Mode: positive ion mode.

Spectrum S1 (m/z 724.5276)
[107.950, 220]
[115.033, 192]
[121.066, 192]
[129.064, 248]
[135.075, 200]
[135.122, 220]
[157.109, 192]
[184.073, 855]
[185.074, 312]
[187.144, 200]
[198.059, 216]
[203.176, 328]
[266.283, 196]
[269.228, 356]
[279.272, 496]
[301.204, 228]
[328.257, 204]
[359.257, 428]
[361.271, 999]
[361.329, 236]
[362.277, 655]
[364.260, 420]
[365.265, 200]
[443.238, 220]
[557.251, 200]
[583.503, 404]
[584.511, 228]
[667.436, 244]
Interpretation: Ion formula C41H75NO7P+; adduct and structure open. Confidence 0.95. tR 486 s.

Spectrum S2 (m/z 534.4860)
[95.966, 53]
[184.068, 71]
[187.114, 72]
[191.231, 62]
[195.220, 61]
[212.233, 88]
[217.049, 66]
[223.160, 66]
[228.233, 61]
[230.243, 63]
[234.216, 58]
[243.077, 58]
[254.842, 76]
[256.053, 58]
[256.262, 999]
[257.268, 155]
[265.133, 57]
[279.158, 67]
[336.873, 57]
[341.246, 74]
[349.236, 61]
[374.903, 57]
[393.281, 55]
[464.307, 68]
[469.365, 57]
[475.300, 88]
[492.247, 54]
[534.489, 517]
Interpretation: Ion formula C32H65NNaO3+; adduct and structure open. This ion alone may not settle the call. Confidence 0.96. tR 516 s.

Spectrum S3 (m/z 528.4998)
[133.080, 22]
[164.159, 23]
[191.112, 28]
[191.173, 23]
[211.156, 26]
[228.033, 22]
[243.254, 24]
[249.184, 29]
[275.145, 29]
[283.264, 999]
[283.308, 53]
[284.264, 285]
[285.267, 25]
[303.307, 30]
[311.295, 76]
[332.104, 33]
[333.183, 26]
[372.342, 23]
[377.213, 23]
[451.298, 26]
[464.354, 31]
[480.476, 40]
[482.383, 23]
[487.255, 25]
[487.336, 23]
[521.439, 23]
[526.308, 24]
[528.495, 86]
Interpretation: Ion formula C32H66NO4+; adduct and structure open. Class: Fatty Acyls. Confidence 0.93. tR 524 s.

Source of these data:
Species named by the depositors: Bryozoan and Tunicates
Instrument: maXis
Study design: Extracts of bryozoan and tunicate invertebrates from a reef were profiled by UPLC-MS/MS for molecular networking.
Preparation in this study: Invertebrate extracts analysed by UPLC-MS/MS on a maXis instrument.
Method: UPLC-MS/MS, maXis
Material: invertebrate extract (bryozoan or tunicate)
Title: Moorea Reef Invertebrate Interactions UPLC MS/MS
